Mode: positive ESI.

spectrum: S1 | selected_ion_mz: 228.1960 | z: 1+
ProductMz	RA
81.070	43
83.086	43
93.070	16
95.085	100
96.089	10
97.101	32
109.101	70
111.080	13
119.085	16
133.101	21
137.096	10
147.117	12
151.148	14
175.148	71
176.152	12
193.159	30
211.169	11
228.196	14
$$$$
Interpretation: Composition C13H26NO2+; not identified further. Class: Fatty Acyls. Estimated probability 1.00. Observed at 274 s.
Peaks:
m/z 228.196 C13H26NO2+ precursor
m/z 211.169 C13H23O2+ loss of NH3
m/z 193.159 C13H21O+ loss of H2O + NH3
m/z 175.148 C13H19+ loss of 2 H2O + NH3
m/z 151.148 C11H19+ loss of C2H7NO2
m/z 147.117 C11H15+ loss of C2H11NO2
m/z 133.101 C10H13+ loss of C3H13NO2
m/z 119.085 C9H11+ loss of C4H15NO2
m/z 111.080 C7H11O+ loss of C6H15NO
m/z 109.101 C8H13+ loss of C5H13NO2
m/z 97.101 C7H13+ loss of C6H13NO2
m/z 95.085 C7H11+ loss of C6H15NO2
m/z 93.070 C7H9+ loss of C6H17NO2
m/z 83.086 C6H11+ loss of C7H15NO2
m/z 81.070 C6H9+ loss of C7H17NO2

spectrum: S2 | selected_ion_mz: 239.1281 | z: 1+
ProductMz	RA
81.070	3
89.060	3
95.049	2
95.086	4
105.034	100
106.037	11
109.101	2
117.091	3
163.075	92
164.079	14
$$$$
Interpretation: C13H19O4+; most likely C13H18O4 as [M+H]+. No structure assigned. Class: Benzene and substituted derivatives. Estimated probability 0.96. Observed at 263 s.
Peaks:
m/z 163.075 C10H11O2+ loss of C3H8O2
m/z 105.034 C7H5O+ loss of C6H14O3

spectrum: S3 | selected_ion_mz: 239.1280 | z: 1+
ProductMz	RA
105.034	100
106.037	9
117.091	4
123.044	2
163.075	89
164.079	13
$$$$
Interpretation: C13H19O4+; most likely C13H18O4 as [M+H]+. No structure assigned. Class: Benzene and substituted derivatives. Estimated probability 0.97. Observed at 257 s.
Peaks:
m/z 163.075 C10H11O2+ loss of C3H8O2
m/z 105.034 C7H5O+ loss of C6H14O3

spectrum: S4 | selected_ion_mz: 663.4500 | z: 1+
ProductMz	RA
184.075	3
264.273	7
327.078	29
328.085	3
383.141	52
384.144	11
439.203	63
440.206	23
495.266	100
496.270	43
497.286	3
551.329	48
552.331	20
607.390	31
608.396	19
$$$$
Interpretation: Neutral formula C42H63O4P ([M+H]+); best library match Tris(2,4-di-tert-butylphenyl)phosphate, SMILES CC(C)(C)c1ccc(OP(=O)(Oc2ccc(C(C)(C)C)cc2C(C)(C)C)Oc2ccc(C(C)(C)C)cc2C(C)(C)C)c(C(C)(C)C)c1. Compound class: Organic acids and derivatives / Organic phosphoric acids and derivatives. Observed at 263 s.
Peaks:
m/z 608.396 C38H57O4P+•
m/z 607.390 C38H56O4P+ loss of C4H8
m/z 551.329 C34H48O4P+ loss of C8H16
m/z 495.266 C30H40O4P+ loss of C12H24
m/z 439.203 C26H32O4P+
m/z 383.141 C22H24O4P+
m/z 327.078 C18H16O4P+

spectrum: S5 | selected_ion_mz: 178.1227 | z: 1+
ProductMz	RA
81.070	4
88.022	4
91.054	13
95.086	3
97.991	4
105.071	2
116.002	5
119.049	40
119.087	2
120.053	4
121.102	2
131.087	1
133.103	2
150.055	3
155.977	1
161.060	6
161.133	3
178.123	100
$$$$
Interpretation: Composition C11H16NO+; not identified further. Estimated probability 1.00. Observed at 278 s.
Peaks:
m/z 178.123 C11H16NO+ precursor
m/z 119.049 C8H7O+ loss of C3H9N
m/z 95.086 C7H11+ loss of C4H5NO
m/z 91.054 C7H7+ loss of C4H9NO
m/z 81.070 C6H9+ loss of C5H7NO

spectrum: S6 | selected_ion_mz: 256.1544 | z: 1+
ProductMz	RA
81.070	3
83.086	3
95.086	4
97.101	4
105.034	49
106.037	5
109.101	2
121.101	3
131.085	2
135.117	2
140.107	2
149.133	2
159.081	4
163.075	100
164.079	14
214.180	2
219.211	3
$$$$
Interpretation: C13H22NO4+; most likely C13H18O4 as [M+NH4]+. No structure assigned. Class: Benzene and substituted derivatives. Estimated probability 0.96. Observed at 253 s.
Peaks:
m/z 163.075 C10H11O2+ loss of C3H11NO2
m/z 159.081 C11H11O+ loss of C2H11NO3
m/z 105.034 C7H5O+ loss of C6H17NO3
m/z 95.086 C7H11+ loss of C6H11NO4
Candidates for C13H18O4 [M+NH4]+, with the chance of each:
1-(1-hydroxypropan-2-yloxy)propan-2-yl benzoate, CC(CO)OCC(C)OC(=O)c1ccccc1 (13%)
1-(2-hydroxypropoxy)propan-2-yl benzoate, CC(O)COCC(C)OC(=O)c1ccccc1 (10%)
2-(2-hydroxypropoxy)propyl benzoate, CC(O)COC(C)COC(=O)c1ccccc1 (8%)
2-(1-hydroxypropan-2-yloxy)propyl benzoate, CC(CO)OC(C)COC(=O)c1ccccc1 (5%)
none of these (64%)

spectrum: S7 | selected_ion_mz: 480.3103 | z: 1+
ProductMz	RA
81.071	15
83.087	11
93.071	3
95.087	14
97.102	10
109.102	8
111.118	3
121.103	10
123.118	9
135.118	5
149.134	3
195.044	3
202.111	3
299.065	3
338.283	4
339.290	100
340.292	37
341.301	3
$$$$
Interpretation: Lipid: LPE 18:1 (C23H46NO7P, [M+H]+). Observed at 266 s.
Peaks:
m/z 339.290 C21H39O3+ loss of C2H8NO4P
m/z 109.102 C8H13+
m/z 95.087 C7H11+
m/z 81.071 C6H9+

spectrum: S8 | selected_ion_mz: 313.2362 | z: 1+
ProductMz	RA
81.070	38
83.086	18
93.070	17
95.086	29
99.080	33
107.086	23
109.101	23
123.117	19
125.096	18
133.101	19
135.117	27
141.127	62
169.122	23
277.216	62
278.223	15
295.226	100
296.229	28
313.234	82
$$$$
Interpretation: Unknown. Observed at 280 s.

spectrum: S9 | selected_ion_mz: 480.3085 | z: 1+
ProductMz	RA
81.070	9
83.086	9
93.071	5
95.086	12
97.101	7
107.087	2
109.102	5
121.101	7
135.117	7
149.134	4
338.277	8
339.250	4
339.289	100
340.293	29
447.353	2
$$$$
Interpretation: LPE 18:1, C23H46NO7P, [M+H]+; lysophosphatidylethanolamine by its class-specific fragments. Observed at 281 s.
Peaks:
m/z 339.289 C21H39O3+ loss of C2H8NO4P
m/z 97.101 C7H13+
m/z 95.086 C7H11+
m/z 93.071 C7H9+
m/z 83.086 C6H11+
m/z 81.070 C6H9+

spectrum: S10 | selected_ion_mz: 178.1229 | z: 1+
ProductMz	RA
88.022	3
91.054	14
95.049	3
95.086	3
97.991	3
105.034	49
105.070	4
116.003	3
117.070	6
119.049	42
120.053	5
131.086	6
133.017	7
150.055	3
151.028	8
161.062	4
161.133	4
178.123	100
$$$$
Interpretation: Composition C11H16NO+; not identified further. Estimated probability 0.98. Observed at 253 s.
Peaks:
m/z 178.123 C11H16NO+ precursor
m/z 131.086 C10H11+ loss of CH5NO
m/z 119.049 C8H7O+ loss of C3H9N
m/z 117.070 C9H9+ loss of C2H7NO
m/z 105.070 C8H9+ loss of C3H7NO
m/z 105.034 C7H5O+ loss of C4H11N
m/z 95.086 C7H11+ loss of C4H5NO
m/z 95.049 C6H7O+ loss of C5H9N
m/z 91.054 C7H7+ loss of C4H9NO

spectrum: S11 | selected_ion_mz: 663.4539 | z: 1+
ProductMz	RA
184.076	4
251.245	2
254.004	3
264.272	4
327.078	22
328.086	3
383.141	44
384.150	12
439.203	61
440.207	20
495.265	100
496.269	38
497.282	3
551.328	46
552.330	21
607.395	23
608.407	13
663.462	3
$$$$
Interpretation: Putatively Tris(2,4-di-tert-butylphenyl)phosphate (C42H63O4P, [M+H]+): C(C)(C)(C)c1ccc(OP(=O)(Oc2ccc(C(C)(C)C)cc2C(C)(C)C)Oc2ccc(C(C)(C)C)cc2C(C)(C)C)c(C(C)(C)C)c1. (Organic acids and derivatives / Organic phosphoric acids and derivatives). Observed at 276 s.
Peaks:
m/z 551.328 C34H48O4P+ loss of C8H16
m/z 495.265 C30H40O4P+ loss of C12H24
m/z 439.203 C26H32O4P+
m/z 384.150 C22H25O4P+•
m/z 383.141 C22H24O4P+
m/z 327.078 C18H16O4P+

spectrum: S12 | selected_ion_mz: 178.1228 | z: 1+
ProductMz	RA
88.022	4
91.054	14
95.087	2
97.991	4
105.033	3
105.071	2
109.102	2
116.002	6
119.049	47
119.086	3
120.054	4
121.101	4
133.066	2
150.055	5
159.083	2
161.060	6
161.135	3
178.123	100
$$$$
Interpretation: Composition C11H16NO+; not identified further. Estimated probability 1.00. Observed at 265 s.
Peaks:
m/z 178.123 C11H16NO+ precursor
m/z 119.086 C9H11+ loss of C2H5NO
m/z 119.049 C8H7O+ loss of C3H9N
m/z 105.033 C7H5O+ loss of C4H11N
m/z 95.087 C7H11+ loss of C4H5NO
m/z 91.054 C7H7+ loss of C4H9NO

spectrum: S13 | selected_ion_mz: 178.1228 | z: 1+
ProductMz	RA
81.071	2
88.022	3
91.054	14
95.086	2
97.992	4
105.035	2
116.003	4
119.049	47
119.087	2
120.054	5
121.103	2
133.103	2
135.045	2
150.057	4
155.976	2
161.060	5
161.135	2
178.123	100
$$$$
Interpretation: Composition C11H16NO+; not identified further. Estimated probability 1.00. Observed at 271 s.
Peaks:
m/z 178.123 C11H16NO+ precursor
m/z 119.049 C8H7O+ loss of C3H9N
m/z 95.086 C7H11+ loss of C4H5NO
m/z 91.054 C7H7+ loss of C4H9NO
m/z 81.071 C6H9+ loss of C5H7NO

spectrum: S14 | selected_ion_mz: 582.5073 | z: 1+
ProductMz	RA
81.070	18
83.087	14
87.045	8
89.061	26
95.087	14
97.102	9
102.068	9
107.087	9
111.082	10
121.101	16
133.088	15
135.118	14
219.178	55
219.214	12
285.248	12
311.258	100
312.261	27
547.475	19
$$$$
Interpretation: Lipid: DG 16:1_16:1 (C35H64O5, [M+NH4]+). Observed at 257 s.
Peaks:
m/z 547.475 C35H63O4+ loss of H2O + NH3
m/z 311.258 C19H35O3+
m/z 87.045 C4H7O2+
m/z 83.087 C6H11+
m/z 81.070 C6H9+

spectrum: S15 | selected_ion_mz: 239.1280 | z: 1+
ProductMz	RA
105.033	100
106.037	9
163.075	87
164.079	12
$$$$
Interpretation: C13H19O4+; most likely C13H18O4 as [M+H]+. No structure assigned. Class: Benzene and substituted derivatives. Estimated probability 0.97. Observed at 252 s.
Peaks:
m/z 163.075 C10H11O2+ loss of C3H8O2
m/z 105.033 C7H5O+ loss of C6H14O3

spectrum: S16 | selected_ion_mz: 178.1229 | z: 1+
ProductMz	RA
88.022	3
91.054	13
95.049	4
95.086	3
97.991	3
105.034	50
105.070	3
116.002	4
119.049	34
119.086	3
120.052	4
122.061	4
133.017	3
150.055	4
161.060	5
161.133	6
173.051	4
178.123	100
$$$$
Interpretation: Composition C11H16NO+; not identified further. Estimated probability 0.98. Observed at 259 s.
Peaks:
m/z 178.123 C11H16NO+ precursor
m/z 119.086 C9H11+ loss of C2H5NO
m/z 119.049 C8H7O+ loss of C3H9N
m/z 105.070 C8H9+ loss of C3H7NO
m/z 105.034 C7H5O+ loss of C4H11N
m/z 95.086 C7H11+ loss of C4H5NO
m/z 95.049 C6H7O+ loss of C5H9N
m/z 91.054 C7H7+ loss of C4H9NO

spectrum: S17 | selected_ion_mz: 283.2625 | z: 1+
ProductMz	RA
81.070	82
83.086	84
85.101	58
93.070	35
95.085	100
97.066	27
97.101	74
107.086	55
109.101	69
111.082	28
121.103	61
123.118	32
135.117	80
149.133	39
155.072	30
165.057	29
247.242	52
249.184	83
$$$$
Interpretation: Composition C18H35O2+; not identified further. Estimated probability 1.00. Observed at 271 s.
Peaks:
m/z 247.242 C18H31+ loss of 2 H2O
m/z 109.101 C8H13+ loss of C10H22O2
m/z 107.086 C8H11+ loss of C10H24O2
m/z 97.101 C7H13+ loss of C11H22O2
m/z 95.085 C7H11+ loss of C11H24O2
m/z 93.070 C7H9+ loss of C11H26O2
m/z 85.101 C6H13+ loss of C12H22O2
m/z 83.086 C6H11+
m/z 81.070 C6H9+

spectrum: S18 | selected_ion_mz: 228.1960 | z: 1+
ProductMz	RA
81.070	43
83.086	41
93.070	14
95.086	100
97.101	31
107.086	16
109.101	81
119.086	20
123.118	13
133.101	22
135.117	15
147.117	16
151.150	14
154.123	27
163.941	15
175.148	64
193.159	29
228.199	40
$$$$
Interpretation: Composition C13H26NO2+; not identified further. Class: Fatty Acyls. Estimated probability 1.00. Observed at 268 s.
Peaks:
m/z 193.159 C13H21O+ loss of H2O + NH3
m/z 175.148 C13H19+ loss of 2 H2O + NH3
m/z 154.123 C9H16NO+ loss of C4H10O
m/z 147.117 C11H15+ loss of C2H11NO2
m/z 133.101 C10H13+ loss of C3H13NO2
m/z 119.086 C9H11+ loss of C4H15NO2
m/z 109.101 C8H13+ loss of C5H13NO2
m/z 107.086 C8H11+ loss of C5H15NO2
m/z 97.101 C7H13+ loss of C6H13NO2
m/z 95.086 C7H11+ loss of C6H15NO2
m/z 93.070 C7H9+ loss of C6H17NO2
m/z 83.086 C6H11+ loss of C7H15NO2
m/z 81.070 C6H9+ loss of C7H17NO2

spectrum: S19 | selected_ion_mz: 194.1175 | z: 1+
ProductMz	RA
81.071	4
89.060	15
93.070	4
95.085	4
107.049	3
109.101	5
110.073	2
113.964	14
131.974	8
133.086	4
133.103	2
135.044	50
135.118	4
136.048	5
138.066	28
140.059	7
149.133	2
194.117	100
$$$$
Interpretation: Composition C11H16NO2+; not identified further. Estimated probability 0.99. Observed at 273 s.
Peaks:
m/z 194.117 C11H16NO2+ precursor
m/z 135.044 C8H7O2+ loss of C3H9N
m/z 109.101 C8H13+ loss of C3H3NO2
m/z 107.049 C7H7O+ loss of C4H9NO
m/z 95.085 C7H11+ loss of C4H5NO2
m/z 93.070 C7H9+ loss of C4H7NO2
m/z 81.071 C6H9+ loss of C5H7NO2

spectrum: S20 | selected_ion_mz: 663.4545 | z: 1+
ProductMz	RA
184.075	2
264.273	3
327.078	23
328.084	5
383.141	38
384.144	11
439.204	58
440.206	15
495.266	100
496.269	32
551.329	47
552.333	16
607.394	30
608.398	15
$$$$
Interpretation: [M+H]+, C42H63O4P, CC(C)(C)c1ccc(OP(=O)(Oc2ccc(C(C)(C)C)cc2C(C)(C)C)Oc2ccc(C(C)(C)C)cc2C(C)(C)C)c(C(C)(C)C)c1, Tris(2,4-di-tert-butylphenyl)phosphate [level 2]. Compound class: Organic acids and derivatives / Organic phosphoric acids and derivatives. Observed at 269 s.
Peaks:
m/z 608.398 C38H57O4P+•
m/z 607.394 C38H56O4P+ loss of C4H8
m/z 551.329 C34H48O4P+ loss of C8H16
m/z 495.266 C30H40O4P+ loss of C12H24
m/z 439.204 C26H32O4P+
m/z 383.141 C22H24O4P+
m/z 327.078 C18H16O4P+

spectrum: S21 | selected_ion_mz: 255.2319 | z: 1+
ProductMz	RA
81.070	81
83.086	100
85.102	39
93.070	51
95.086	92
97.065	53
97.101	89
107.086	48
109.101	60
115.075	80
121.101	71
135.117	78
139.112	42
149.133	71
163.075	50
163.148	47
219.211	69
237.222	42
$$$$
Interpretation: Composition C16H31O2+; not identified further. Class: Fatty Acyls. Estimated probability 1.00. Observed at 267 s.
Peaks:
m/z 237.222 C16H29O+ loss of H2O
m/z 219.211 C16H27+ loss of 2 H2O
m/z 139.112 C9H15O+ loss of C7H16O
m/z 115.075 C6H11O2+ loss of C10H20
m/z 109.101 C8H13+ loss of C8H18O2
m/z 107.086 C8H11+ loss of C8H20O2
m/z 97.101 C7H13+ loss of C9H18O2
m/z 97.065 C6H9O+ loss of C10H22O
m/z 95.086 C7H11+ loss of C9H20O2
m/z 93.070 C7H9+ loss of C9H22O2
m/z 83.086 C6H11+ loss of C10H20O2
m/z 81.070 C6H9+ loss of C10H22O2

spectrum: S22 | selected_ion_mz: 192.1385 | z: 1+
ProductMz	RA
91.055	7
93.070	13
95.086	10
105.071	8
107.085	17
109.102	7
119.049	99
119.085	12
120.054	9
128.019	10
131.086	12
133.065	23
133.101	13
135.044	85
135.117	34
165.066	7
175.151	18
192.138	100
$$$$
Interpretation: Composition C12H18NO+; not identified further. Estimated probability 0.98. Observed at 267 s.
Peaks:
m/z 192.138 C12H18NO+ precursor
m/z 133.101 C10H13+ loss of C2H5NO
m/z 133.065 C9H9O+ loss of C3H9N
m/z 131.086 C10H11+ loss of C2H7NO
m/z 119.085 C9H11+ loss of C3H7NO
m/z 119.049 C8H7O+ loss of C4H11N
m/z 107.085 C8H11+ loss of C4H7NO
m/z 95.086 C7H11+ loss of C5H7NO
m/z 93.070 C7H9+ loss of C5H9NO
m/z 91.055 C7H7+ loss of C5H11NO

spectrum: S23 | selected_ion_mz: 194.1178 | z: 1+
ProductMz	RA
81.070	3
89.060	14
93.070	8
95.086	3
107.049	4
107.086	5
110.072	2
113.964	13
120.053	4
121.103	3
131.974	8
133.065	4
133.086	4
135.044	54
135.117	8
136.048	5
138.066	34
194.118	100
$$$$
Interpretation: Composition C11H16NO2+; not identified further. Estimated probability 0.99. Observed at 261 s.
Peaks:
m/z 194.118 C11H16NO2+ precursor
m/z 135.044 C8H7O2+ loss of C3H9N
m/z 133.065 C9H9O+ loss of C2H7NO
m/z 107.086 C8H11+ loss of C3H5NO2
m/z 107.049 C7H7O+ loss of C4H9NO
m/z 95.086 C7H11+ loss of C4H5NO2
m/z 93.070 C7H9+ loss of C4H7NO2
m/z 81.070 C6H9+ loss of C5H7NO2

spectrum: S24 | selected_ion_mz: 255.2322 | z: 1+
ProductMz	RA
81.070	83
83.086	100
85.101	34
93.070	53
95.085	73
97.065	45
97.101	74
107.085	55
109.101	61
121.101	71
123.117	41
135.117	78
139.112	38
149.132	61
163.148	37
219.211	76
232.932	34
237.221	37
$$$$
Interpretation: Composition C16H31O2+; not identified further. Class: Fatty Acyls. Estimated probability 1.00. Observed at 273 s.
Peaks:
m/z 237.221 C16H29O+ loss of H2O
m/z 219.211 C16H27+ loss of 2 H2O
m/z 139.112 C9H15O+ loss of C7H16O
m/z 109.101 C8H13+ loss of C8H18O2
m/z 107.085 C8H11+ loss of C8H20O2
m/z 97.101 C7H13+ loss of C9H18O2
m/z 97.065 C6H9O+ loss of C10H22O
m/z 95.085 C7H11+ loss of C9H20O2
m/z 93.070 C7H9+ loss of C9H22O2
m/z 85.101 C6H13+ loss of C10H18O2
m/z 83.086 C6H11+ loss of C10H20O2
m/z 81.070 C6H9+ loss of C10H22O2

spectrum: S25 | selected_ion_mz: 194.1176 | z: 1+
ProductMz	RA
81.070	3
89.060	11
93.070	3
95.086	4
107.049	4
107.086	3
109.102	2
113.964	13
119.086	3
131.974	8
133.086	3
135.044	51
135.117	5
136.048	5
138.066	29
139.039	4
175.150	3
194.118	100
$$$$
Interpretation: Composition C11H16NO2+; not identified further. Estimated probability 0.99. Observed at 280 s.
Peaks:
m/z 194.118 C11H16NO2+ precursor
m/z 135.044 C8H7O2+ loss of C3H9N
m/z 119.086 C9H11+ loss of C2H5NO2
m/z 107.086 C8H11+ loss of C3H5NO2
m/z 107.049 C7H7O+ loss of C4H9NO
m/z 95.086 C7H11+ loss of C4H5NO2
m/z 93.070 C7H9+ loss of C4H7NO2
m/z 81.070 C6H9+ loss of C5H7NO2

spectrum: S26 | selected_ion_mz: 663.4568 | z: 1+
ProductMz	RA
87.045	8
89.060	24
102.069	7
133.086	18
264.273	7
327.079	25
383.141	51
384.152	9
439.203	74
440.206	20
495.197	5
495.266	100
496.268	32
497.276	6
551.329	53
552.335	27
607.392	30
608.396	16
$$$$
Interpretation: Tris(2,4-di-tert-butylphenyl)phosphate, C42H63O4P, [M+H]+, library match (level 2). SMILES CC(C)(C)c1ccc(OP(=O)(Oc2ccc(C(C)(C)C)cc2C(C)(C)C)Oc2ccc(C(C)(C)C)cc2C(C)(C)C)c(C(C)(C)C)c1 Regioisomers cannot be ruled out by MS2. Compound class: Organic acids and derivatives > Organic phosphoric acids and derivatives. Observed at 251 s.
Peaks:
m/z 608.396 C38H57O4P+•
m/z 607.392 C38H56O4P+ loss of C4H8
m/z 552.335 C34H49O4P+•
m/z 551.329 C34H48O4P+ loss of C8H16
m/z 495.266 C30H40O4P+ loss of C12H24
m/z 439.203 C26H32O4P+
m/z 383.141 C22H24O4P+

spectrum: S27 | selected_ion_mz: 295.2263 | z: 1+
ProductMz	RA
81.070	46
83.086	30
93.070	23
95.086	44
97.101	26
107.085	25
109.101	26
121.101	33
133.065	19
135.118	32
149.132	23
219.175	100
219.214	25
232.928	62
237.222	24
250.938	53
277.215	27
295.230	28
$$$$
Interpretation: Composition C18H31O3+; not identified further. Estimated probability 0.92. Observed at 275 s.
Peaks:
m/z 295.230 C18H31O3+ precursor
m/z 277.215 C18H29O2+ loss of H2O
m/z 237.222 C16H29O+ loss of C2H2O2
m/z 219.175 C15H23O+ loss of C3H8O2
m/z 133.065 C9H9O+ loss of C9H22O2
m/z 109.101 C8H13+ loss of C10H18O3
m/z 107.085 C8H11+ loss of C10H20O3
m/z 97.101 C7H13+ loss of C11H18O3
m/z 95.086 C7H11+
m/z 93.070 C7H9+
m/z 83.086 C6H11+
m/z 81.070 C6H9+

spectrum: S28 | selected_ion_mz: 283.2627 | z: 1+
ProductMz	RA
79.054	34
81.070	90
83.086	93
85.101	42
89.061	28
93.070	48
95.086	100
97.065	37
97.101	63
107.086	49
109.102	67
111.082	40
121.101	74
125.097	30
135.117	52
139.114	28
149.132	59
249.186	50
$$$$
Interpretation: Composition C18H35O2+; not identified further. Estimated probability 1.00. Observed at 262 s.
Peaks:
m/z 109.102 C8H13+ loss of C10H22O2
m/z 107.086 C8H11+ loss of C10H24O2
m/z 97.101 C7H13+ loss of C11H22O2
m/z 97.065 C6H9O+ loss of C12H26O
m/z 95.086 C7H11+ loss of C11H24O2
m/z 93.070 C7H9+ loss of C11H26O2
m/z 85.101 C6H13+ loss of C12H22O2
m/z 83.086 C6H11+
m/z 81.070 C6H9+
m/z 79.054 C6H7+

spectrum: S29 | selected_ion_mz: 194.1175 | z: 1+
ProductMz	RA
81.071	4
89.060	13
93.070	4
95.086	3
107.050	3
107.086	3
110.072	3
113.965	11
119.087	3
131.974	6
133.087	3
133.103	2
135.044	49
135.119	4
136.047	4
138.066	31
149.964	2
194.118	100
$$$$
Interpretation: Composition C11H16NO2+; not identified further. Estimated probability 0.99. Observed at 255 s.
Peaks:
m/z 194.118 C11H16NO2+ precursor
m/z 135.044 C8H7O2+ loss of C3H9N
m/z 107.086 C8H11+ loss of C3H5NO2
m/z 95.086 C7H11+ loss of C4H5NO2
m/z 93.070 C7H9+ loss of C4H7NO2
m/z 81.071 C6H9+ loss of C5H7NO2

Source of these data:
Listed for the study as a whole: Homo sapiens, Propionibacterium acnes
Instrument: Q Exactive
Preparation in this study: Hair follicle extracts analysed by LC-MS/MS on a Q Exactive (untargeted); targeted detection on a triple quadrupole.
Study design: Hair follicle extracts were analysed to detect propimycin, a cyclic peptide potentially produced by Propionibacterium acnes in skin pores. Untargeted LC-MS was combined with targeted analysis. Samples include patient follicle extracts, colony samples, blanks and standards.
Material: hair follicle extract
Dataset: hair follicles propimycin detection
